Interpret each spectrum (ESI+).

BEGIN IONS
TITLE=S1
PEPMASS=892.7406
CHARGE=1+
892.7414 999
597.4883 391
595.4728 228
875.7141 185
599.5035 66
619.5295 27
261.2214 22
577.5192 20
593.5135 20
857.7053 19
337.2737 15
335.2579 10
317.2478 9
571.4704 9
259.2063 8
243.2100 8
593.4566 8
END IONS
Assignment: Level 3: TG 54:8 | C57H94O6 | [M+NH4]+. RT = 9.7 min.
Annotated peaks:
- m/z 261.2214 C18H29O+
- m/z 577.5192 C37H69O4+
- m/z 593.5135 C37H69O5+
- m/z 595.4728 C39H63O4+
- m/z 597.4883 C39H65O4+
- m/z 599.5035 C39H67O4+
- m/z 619.5295 C39H71O5+
- m/z 857.7053 C57H93O5+ loss of H2O + NH3
- m/z 875.7141 C57H95O6+ loss of NH3
- m/z 892.7414 C57H98NO6+ (precursor)

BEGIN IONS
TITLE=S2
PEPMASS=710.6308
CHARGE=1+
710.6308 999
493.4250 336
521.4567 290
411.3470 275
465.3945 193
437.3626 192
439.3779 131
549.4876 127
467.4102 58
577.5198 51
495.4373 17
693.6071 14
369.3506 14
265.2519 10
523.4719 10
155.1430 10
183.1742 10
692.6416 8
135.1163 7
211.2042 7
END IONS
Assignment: Lipid: TG 40:1 (C43H80O6, [M+NH4]+). Only the total of carbons and double bonds is known. RT = 9.2 min.
Annotated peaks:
- m/z 369.3506 C27H45+
- m/z 411.3470 C25H47O4+
- m/z 437.3626 C27H49O4+
- m/z 439.3779 C27H51O4+
- m/z 465.3945 C29H53O4+
- m/z 467.4102 C29H55O4+
- m/z 493.4250 C31H57O4+
- m/z 495.4373 C31H59O4+
- m/z 521.4567 C33H61O4+
- m/z 549.4876 C35H65O4+
- m/z 577.5198 C37H69O4+
- m/z 710.6308 C43H84NO6+ (precursor)

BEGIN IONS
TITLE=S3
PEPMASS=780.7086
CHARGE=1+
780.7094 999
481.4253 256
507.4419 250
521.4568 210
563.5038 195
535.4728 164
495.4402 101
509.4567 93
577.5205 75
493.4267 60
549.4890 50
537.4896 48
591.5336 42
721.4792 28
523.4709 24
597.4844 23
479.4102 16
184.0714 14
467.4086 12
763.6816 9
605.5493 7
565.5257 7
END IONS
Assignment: [M+NH4]+ of TG 45:1, C48H90O6 (rule-based lipid annotation). RT = 10.0 min.
Annotated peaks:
- m/z 467.4086 C29H55O4+
- m/z 479.4102 C30H55O4+
- m/z 481.4253 C30H57O4+
- m/z 493.4267 C31H57O4+
- m/z 495.4402 C31H59O4+
- m/z 507.4419 C32H59O4+
- m/z 509.4567 C32H61O4+
- m/z 521.4568 C33H61O4+
- m/z 523.4709 C33H63O4+
- m/z 535.4728 C34H63O4+
- m/z 537.4896 C34H65O4+
- m/z 549.4890 C35H65O4+
- m/z 563.5038 C36H67O4+
- m/z 577.5205 C37H69O4+
- m/z 591.5336 C38H71O4+
- m/z 780.7094 C48H94NO6+ (precursor)

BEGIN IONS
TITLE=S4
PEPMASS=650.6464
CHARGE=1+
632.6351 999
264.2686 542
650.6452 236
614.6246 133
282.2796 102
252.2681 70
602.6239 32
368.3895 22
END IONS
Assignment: Level 3: Cer 18:1;O2/24:0 | C42H83NO3 | [M+H]+. RT = 8.9 min.
Annotated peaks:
- m/z 252.2681 C17H34N+
- m/z 264.2686 C18H34N+
- m/z 282.2796 C18H36NO+
- m/z 614.6246 C42H80NO+ loss of 2 H2O
- m/z 632.6351 C42H82NO2+ loss of H2O
- m/z 650.6452 C42H84NO3+ (precursor)

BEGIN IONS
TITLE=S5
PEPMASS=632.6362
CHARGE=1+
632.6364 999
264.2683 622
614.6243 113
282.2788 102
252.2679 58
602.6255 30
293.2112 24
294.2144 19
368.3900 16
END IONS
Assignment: Ion formula C42H82NO2+; adduct and structure open. Likely class: Sphingolipids. Estimated probability 1.00. RT = 9.0 min.
Annotated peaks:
- m/z 252.2679 C17H34N+
- m/z 264.2683 C18H34N+
- m/z 282.2788 C18H36NO+
- m/z 602.6255 C41H80NO+ loss of CH2O
- m/z 614.6243 C42H80NO+ loss of H2O
- m/z 632.6364 C42H82NO2+ (precursor)

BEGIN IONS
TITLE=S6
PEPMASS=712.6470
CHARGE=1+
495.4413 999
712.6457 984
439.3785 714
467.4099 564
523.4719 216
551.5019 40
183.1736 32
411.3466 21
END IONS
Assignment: Level 3: TG 40:0 | C43H82O6 | [M+NH4]+. RT = 9.4 min.
Annotated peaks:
- m/z 439.3785 C27H51O4+
- m/z 467.4099 C29H55O4+
- m/z 495.4413 C31H59O4+
- m/z 523.4719 C33H63O4+
- m/z 551.5019 C35H67O4+
- m/z 712.6457 C43H86NO6+ (precursor)

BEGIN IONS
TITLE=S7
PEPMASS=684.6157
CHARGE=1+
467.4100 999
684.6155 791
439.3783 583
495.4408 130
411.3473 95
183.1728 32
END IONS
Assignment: Level 3: TG 38:0 | C41H78O6 | [M+NH4]+. RT = 9.1 min.
Annotated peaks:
- m/z 411.3473 C25H47O4+
- m/z 439.3783 C27H51O4+
- m/z 467.4100 C29H55O4+
- m/z 495.4408 C31H59O4+
- m/z 684.6155 C41H82NO6+ (precursor)

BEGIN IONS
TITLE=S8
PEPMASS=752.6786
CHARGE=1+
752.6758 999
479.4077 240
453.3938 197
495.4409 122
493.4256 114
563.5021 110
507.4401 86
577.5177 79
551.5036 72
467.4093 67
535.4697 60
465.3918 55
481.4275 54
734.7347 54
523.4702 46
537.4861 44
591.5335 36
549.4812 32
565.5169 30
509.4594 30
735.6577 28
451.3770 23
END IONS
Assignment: Level 3: TG 43:1 | C46H86O6 | [M+NH4]+. RT = 9.7 min.
Annotated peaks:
- m/z 451.3770 C28H51O4+
- m/z 453.3938 C28H53O4+
- m/z 465.3918 C29H53O4+
- m/z 467.4093 C29H55O4+
- m/z 479.4077 C30H55O4+
- m/z 481.4275 C30H57O4+
- m/z 493.4256 C31H57O4+
- m/z 495.4409 C31H59O4+
- m/z 507.4401 C32H59O4+
- m/z 523.4702 C33H63O4+
- m/z 535.4697 C34H63O4+
- m/z 537.4861 C34H65O4+
- m/z 551.5036 C35H67O4+
- m/z 563.5021 C36H67O4+
- m/z 565.5169 C36H69O4+
- m/z 577.5177 C37H69O4+
- m/z 591.5335 C38H71O4+
- m/z 752.6758 C46H90NO6+ (precursor)

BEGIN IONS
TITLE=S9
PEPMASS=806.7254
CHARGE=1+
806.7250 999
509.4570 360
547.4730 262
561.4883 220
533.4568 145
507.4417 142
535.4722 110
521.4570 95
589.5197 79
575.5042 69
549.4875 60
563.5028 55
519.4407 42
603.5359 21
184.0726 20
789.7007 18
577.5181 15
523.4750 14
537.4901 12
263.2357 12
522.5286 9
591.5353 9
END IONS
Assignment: Lipid: TG 47:2 (C50H92O6, [M+NH4]+). RT = 10.0 min.
Annotated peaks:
- m/z 507.4417 C32H59O4+
- m/z 509.4570 C32H61O4+
- m/z 519.4407 C33H59O4+
- m/z 521.4570 C33H61O4+
- m/z 533.4568 C34H61O4+
- m/z 535.4722 C34H63O4+
- m/z 547.4730 C35H63O4+
- m/z 549.4875 C35H65O4+
- m/z 561.4883 C36H65O4+
- m/z 563.5028 C36H67O4+
- m/z 575.5042 C37H67O4+
- m/z 577.5181 C37H69O4+
- m/z 589.5197 C38H69O4+
- m/z 603.5359 C39H71O4+
- m/z 789.7007 C50H93O6+ loss of NH3
- m/z 806.7250 C50H96NO6+ (precursor)

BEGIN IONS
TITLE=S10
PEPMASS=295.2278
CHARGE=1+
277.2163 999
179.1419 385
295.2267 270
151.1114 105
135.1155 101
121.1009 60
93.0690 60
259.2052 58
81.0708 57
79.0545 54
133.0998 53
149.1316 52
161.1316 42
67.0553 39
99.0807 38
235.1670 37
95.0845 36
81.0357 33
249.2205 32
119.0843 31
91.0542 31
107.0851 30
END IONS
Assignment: Lipid FA 18:3;O (C18H30O3, [M+H]+), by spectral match. Belongs to fatty acid. RT = 9.5 min.
Annotated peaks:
- m/z 79.0545 C6H7+
- m/z 91.0542 C7H7+
- m/z 93.0690 C7H9+
- m/z 95.0845 C7H11+
- m/z 99.0807 C6H11O+
- m/z 107.0851 C8H11+
- m/z 121.1009 C9H13+
- m/z 149.1316 C11H17+
- m/z 151.1114 C10H15O+
- m/z 161.1316 C12H17+
- m/z 179.1419 C12H19O+
- m/z 249.2205 C17H29O+ loss of CH2O2
- m/z 259.2052 C18H27O+ loss of 2 H2O
- m/z 277.2163 C18H29O2+ loss of H2O
- m/z 295.2267 C18H31O3+ (precursor)

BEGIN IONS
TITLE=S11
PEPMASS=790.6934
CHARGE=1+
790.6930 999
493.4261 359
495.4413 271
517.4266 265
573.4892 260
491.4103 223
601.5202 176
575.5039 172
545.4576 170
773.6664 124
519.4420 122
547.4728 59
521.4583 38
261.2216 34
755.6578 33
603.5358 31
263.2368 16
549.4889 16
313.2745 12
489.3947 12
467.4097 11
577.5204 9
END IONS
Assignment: triacylglycerol; TG 46:3; C49H88O6; [M+NH4]+. RT = 9.7 min.
Annotated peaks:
- m/z 261.2216 C18H29O+
- m/z 263.2368 C18H31O+
- m/z 491.4103 C31H55O4+
- m/z 493.4261 C31H57O4+
- m/z 495.4413 C31H59O4+
- m/z 517.4266 C33H57O4+
- m/z 519.4420 C33H59O4+
- m/z 521.4583 C33H61O4+
- m/z 545.4576 C35H61O4+
- m/z 547.4728 C35H63O4+
- m/z 549.4889 C35H65O4+
- m/z 573.4892 C37H65O4+
- m/z 575.5039 C37H67O4+
- m/z 601.5202 C39H69O4+
- m/z 603.5358 C39H71O4+
- m/z 755.6578 C49H87O5+ loss of H2O + NH3
- m/z 773.6664 C49H89O6+ loss of NH3
- m/z 790.6930 C49H92NO6+ (precursor)

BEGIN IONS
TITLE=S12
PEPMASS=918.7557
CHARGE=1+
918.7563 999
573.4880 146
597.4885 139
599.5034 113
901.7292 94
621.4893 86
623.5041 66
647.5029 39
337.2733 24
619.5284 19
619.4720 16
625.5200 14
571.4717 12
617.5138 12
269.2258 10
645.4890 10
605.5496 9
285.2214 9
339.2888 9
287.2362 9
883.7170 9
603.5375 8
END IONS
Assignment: Level 3: TG 56:9 | C59H96O6 | [M+NH4]+. RT = 9.8 min.
Annotated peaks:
- m/z 269.2258 C20H29+
- m/z 285.2214 C20H29O+
- m/z 287.2362 C20H31O+
- m/z 337.2733 C21H37O3+
- m/z 339.2888 C21H39O3+
- m/z 571.4717 C37H63O4+
- m/z 573.4880 C37H65O4+
- m/z 597.4885 C39H65O4+
- m/z 599.5034 C39H67O4+
- m/z 605.5496 C39H73O4+
- m/z 617.5138 C39H69O5+
- m/z 619.4720 C41H63O4+
- m/z 619.5284 C39H71O5+
- m/z 621.4893 C41H65O4+
- m/z 623.5041 C41H67O4+
- m/z 625.5200 C41H69O4+
- m/z 645.4890 C43H65O4+
- m/z 647.5029 C43H67O4+
- m/z 883.7170 C59H95O5+ loss of H2O + NH3
- m/z 901.7292 C59H97O6+ loss of NH3
- m/z 918.7563 C59H100NO6+ (precursor)

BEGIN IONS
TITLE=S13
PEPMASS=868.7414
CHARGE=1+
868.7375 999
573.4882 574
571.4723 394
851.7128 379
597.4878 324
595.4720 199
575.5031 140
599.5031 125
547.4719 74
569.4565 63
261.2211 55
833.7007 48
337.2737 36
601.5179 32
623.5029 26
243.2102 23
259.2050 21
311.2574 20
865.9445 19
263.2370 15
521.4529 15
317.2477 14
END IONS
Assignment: [M+NH4]+ of TG 52:6, C55H94O6 (rule-based lipid annotation). Sum composition; the individual chains are not resolved. RT = 9.8 min.
Annotated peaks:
- m/z 243.2102 C18H27+
- m/z 261.2211 C18H29O+
- m/z 337.2737 C21H37O3+
- m/z 547.4719 C35H63O4+
- m/z 569.4565 C37H61O4+
- m/z 571.4723 C37H63O4+
- m/z 573.4882 C37H65O4+
- m/z 575.5031 C37H67O4+
- m/z 595.4720 C39H63O4+
- m/z 597.4878 C39H65O4+
- m/z 599.5031 C39H67O4+
- m/z 601.5179 C39H69O4+
- m/z 623.5029 C41H67O4+
- m/z 833.7007 C55H93O5+ loss of H2O + NH3
- m/z 851.7128 C55H95O6+ loss of NH3
- m/z 868.7375 C55H98NO6+ (precursor)

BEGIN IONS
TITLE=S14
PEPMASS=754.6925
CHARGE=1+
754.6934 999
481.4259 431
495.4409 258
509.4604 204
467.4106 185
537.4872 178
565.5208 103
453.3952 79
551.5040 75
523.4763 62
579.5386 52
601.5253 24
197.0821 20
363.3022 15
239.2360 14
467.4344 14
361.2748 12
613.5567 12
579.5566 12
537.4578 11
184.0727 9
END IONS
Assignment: Level 3: TG 43:0 | C46H88O6 | [M+NH4]+. RT = 10.0 min.
Annotated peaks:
- m/z 453.3952 C28H53O4+
- m/z 467.4106 C29H55O4+
- m/z 481.4259 C30H57O4+
- m/z 495.4409 C31H59O4+
- m/z 537.4872 C34H65O4+
- m/z 551.5040 C35H67O4+
- m/z 565.5208 C36H69O4+
- m/z 754.6934 C46H92NO6+ (precursor)

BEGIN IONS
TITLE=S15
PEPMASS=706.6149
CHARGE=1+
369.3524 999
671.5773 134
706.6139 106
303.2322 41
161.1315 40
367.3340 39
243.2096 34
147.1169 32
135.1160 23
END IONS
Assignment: Lipid CE 20:4;O (C47H76O3, [M+NH4]+); chains and positions are not fixed. Estimated probability 0.99. RT = 9.2 min.
Annotated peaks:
- m/z 161.1315 C12H17+
- m/z 303.2322 C20H31O2+
- m/z 369.3524 C27H45+
- m/z 671.5773 C47H75O2+ loss of H2O + NH3
- m/z 706.6139 C47H80NO3+ (precursor)

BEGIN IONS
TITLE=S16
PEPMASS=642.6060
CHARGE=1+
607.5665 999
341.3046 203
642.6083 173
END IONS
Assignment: Fragments are those of a diacylglycerol. Mass fits DG 18:0_18:0, C39H76O5, as [M+NH4]+. RT = 8.9 min.
Annotated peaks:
- m/z 341.3046 C21H41O3+
- m/z 607.5665 C39H75O4+ loss of H2O + NH3
- m/z 642.6083 C39H80NO5+ (precursor)

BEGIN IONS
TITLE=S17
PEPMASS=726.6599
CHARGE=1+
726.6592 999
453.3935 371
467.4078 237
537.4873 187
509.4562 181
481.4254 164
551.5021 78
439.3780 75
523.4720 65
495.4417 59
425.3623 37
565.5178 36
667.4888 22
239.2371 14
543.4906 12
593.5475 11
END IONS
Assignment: [M+NH4]+ of TG 41:0, C44H84O6 (rule-based lipid annotation). RT = 9.6 min.
Annotated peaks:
- m/z 425.3623 C26H49O4+
- m/z 439.3780 C27H51O4+
- m/z 453.3935 C28H53O4+
- m/z 467.4078 C29H55O4+
- m/z 481.4254 C30H57O4+
- m/z 495.4417 C31H59O4+
- m/z 509.4562 C32H61O4+
- m/z 523.4720 C33H63O4+
- m/z 537.4873 C34H65O4+
- m/z 551.5021 C35H67O4+
- m/z 565.5178 C36H69O4+
- m/z 726.6592 C44H88NO6+ (precursor)

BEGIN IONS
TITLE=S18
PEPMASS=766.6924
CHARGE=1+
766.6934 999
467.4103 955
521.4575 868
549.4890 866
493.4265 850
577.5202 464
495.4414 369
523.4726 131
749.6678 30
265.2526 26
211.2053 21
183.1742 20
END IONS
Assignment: Level 3: TG 44:1 | C47H88O6 | [M+NH4]+. RT = 9.8 min.
Annotated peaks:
- m/z 467.4103 C29H55O4+
- m/z 493.4265 C31H57O4+
- m/z 495.4414 C31H59O4+
- m/z 521.4575 C33H61O4+
- m/z 523.4726 C33H63O4+
- m/z 549.4890 C35H65O4+
- m/z 577.5202 C37H69O4+
- m/z 766.6934 C47H92NO6+ (precursor)

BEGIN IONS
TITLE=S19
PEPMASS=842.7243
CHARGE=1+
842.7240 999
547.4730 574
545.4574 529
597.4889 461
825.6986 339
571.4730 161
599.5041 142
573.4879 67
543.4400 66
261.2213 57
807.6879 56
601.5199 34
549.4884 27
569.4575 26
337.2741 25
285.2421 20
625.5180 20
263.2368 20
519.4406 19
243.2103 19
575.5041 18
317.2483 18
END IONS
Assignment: Level 3: TG 50:5 | C53H92O6 | [M+NH4]+. RT = 9.8 min.
Annotated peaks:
- m/z 261.2213 C18H29O+
- m/z 337.2741 C21H37O3+
- m/z 543.4400 C35H59O4+
- m/z 545.4574 C35H61O4+
- m/z 547.4730 C35H63O4+
- m/z 549.4884 C35H65O4+
- m/z 569.4575 C37H61O4+
- m/z 571.4730 C37H63O4+
- m/z 573.4879 C37H65O4+
- m/z 597.4889 C39H65O4+
- m/z 599.5041 C39H67O4+
- m/z 601.5199 C39H69O4+
- m/z 807.6879 C53H91O5+ loss of H2O + NH3
- m/z 825.6986 C53H93O6+ loss of NH3
- m/z 842.7240 C53H96NO6+ (precursor)

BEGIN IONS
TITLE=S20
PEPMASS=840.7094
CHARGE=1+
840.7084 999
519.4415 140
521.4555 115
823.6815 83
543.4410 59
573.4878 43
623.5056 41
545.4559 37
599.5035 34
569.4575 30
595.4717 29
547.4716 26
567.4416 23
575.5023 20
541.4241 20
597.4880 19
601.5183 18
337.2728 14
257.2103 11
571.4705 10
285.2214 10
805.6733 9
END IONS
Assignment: [M+NH4]+ of TG 50:6, C53H90O6 (rule-based lipid annotation). Sum composition; the individual chains are not resolved. RT = 9.6 min.
Annotated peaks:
- m/z 257.2103 C15H29O3+
- m/z 285.2214 C20H29O+
- m/z 337.2728 C21H37O3+
- m/z 519.4415 C33H59O4+
- m/z 521.4555 C33H61O4+
- m/z 541.4241 C35H57O4+
- m/z 543.4410 C35H59O4+
- m/z 545.4559 C35H61O4+
- m/z 547.4716 C35H63O4+
- m/z 567.4416 C37H59O4+
- m/z 569.4575 C37H61O4+
- m/z 571.4705 C37H63O4+
- m/z 573.4878 C37H65O4+
- m/z 575.5023 C37H67O4+
- m/z 595.4717 C39H63O4+
- m/z 597.4880 C39H65O4+
- m/z 599.5035 C39H67O4+
- m/z 601.5183 C39H69O4+
- m/z 623.5056 C41H67O4+
- m/z 805.6733 C53H89O5+ loss of H2O + NH3
- m/z 823.6815 C53H91O6+ loss of NH3
- m/z 840.7084 C53H94NO6+ (precursor)

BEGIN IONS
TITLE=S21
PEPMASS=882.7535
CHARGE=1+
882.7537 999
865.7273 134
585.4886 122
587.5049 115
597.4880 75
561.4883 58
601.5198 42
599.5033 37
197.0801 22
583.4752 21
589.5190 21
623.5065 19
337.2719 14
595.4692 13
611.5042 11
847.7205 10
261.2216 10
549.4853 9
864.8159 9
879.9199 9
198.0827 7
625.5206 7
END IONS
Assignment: triacylglycerol; TG 53:6; C56H96O6; [M+NH4]+. RT = 10.0 min.
Annotated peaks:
- m/z 197.0801 C10H13O4+
- m/z 261.2216 C18H29O+
- m/z 337.2719 C21H37O3+
- m/z 549.4853 C35H65O4+
- m/z 561.4883 C36H65O4+
- m/z 583.4752 C38H63O4+
- m/z 585.4886 C38H65O4+
- m/z 587.5049 C38H67O4+
- m/z 589.5190 C38H69O4+
- m/z 595.4692 C39H63O4+
- m/z 597.4880 C39H65O4+
- m/z 599.5033 C39H67O4+
- m/z 601.5198 C39H69O4+
- m/z 611.5042 C40H67O4+
- m/z 623.5065 C41H67O4+
- m/z 625.5206 C41H69O4+
- m/z 847.7205 C56H95O5+ loss of H2O + NH3
- m/z 865.7273 C56H97O6+ loss of NH3
- m/z 882.7537 C56H100NO6+ (precursor)

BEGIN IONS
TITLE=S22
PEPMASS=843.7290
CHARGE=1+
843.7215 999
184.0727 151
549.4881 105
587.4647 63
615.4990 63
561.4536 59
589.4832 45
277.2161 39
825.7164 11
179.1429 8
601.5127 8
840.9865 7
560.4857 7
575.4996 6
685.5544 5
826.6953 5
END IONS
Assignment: sphingomyelin; SM 44:1;O2; C49H99N2O6P; [M+H]+. Only the total of carbons and double bonds is known. RT = 9.1 min.
Annotated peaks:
- m/z 179.1429 C12H19O+
- m/z 184.0727 C5H15NO4P+
- m/z 277.2161 C18H29O2+
- m/z 825.7164 C49H98N2O5P+ loss of H2O
- m/z 843.7215 C49H100N2O6P+ (precursor)

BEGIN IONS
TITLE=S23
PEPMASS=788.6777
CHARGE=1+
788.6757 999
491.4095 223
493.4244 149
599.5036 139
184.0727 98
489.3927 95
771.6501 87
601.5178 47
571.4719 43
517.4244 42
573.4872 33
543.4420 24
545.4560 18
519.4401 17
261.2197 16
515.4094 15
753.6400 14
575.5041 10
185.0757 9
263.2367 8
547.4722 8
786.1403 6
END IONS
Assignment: Level 3: TG 46:4 | C49H86O6 | [M+NH4]+. RT = 9.4 min.
Annotated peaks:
- m/z 261.2197 C18H29O+
- m/z 489.3927 C31H53O4+
- m/z 491.4095 C31H55O4+
- m/z 493.4244 C31H57O4+
- m/z 515.4094 C33H55O4+
- m/z 517.4244 C33H57O4+
- m/z 519.4401 C33H59O4+
- m/z 543.4420 C35H59O4+
- m/z 545.4560 C35H61O4+
- m/z 571.4719 C37H63O4+
- m/z 573.4872 C37H65O4+
- m/z 575.5041 C37H67O4+
- m/z 599.5036 C39H67O4+
- m/z 601.5178 C39H69O4+
- m/z 753.6400 C49H85O5+ loss of H2O + NH3
- m/z 771.6501 C49H87O6+ loss of NH3
- m/z 788.6757 C49H90NO6+ (precursor)

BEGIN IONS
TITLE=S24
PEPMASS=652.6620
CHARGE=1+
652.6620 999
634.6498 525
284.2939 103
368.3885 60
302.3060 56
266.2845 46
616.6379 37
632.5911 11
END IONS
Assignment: C42H85NO3, seen as [M+H]+: Cer 42:0;O2. Class: ceramide. RT = 9.1 min.
Annotated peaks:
- m/z 266.2845 C18H36N+
- m/z 284.2939 C18H38NO+
- m/z 302.3060 C18H40NO2+
- m/z 368.3885 C24H50NO+
- m/z 616.6379 C42H82NO+ loss of 2 H2O
- m/z 634.6498 C42H84NO2+ loss of H2O
- m/z 652.6620 C42H86NO3+ (precursor)

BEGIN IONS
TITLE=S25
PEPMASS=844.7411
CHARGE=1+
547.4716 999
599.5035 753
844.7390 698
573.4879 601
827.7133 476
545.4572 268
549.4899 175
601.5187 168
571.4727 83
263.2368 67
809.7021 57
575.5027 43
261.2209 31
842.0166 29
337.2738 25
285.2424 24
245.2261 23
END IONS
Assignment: Level 3: TG 50:4 | C53H94O6 | [M+NH4]+. RT = 9.9 min.
Annotated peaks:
- m/z 263.2368 C18H31O+
- m/z 545.4572 C35H61O4+
- m/z 547.4716 C35H63O4+
- m/z 549.4899 C35H65O4+
- m/z 571.4727 C37H63O4+
- m/z 573.4879 C37H65O4+
- m/z 575.5027 C37H67O4+
- m/z 599.5035 C39H67O4+
- m/z 601.5187 C39H69O4+
- m/z 809.7021 C53H93O5+ loss of H2O + NH3
- m/z 827.7133 C53H95O6+ loss of NH3
- m/z 844.7390 C53H98NO6+ (precursor)

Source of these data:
Sample: run type: pooled QC
Data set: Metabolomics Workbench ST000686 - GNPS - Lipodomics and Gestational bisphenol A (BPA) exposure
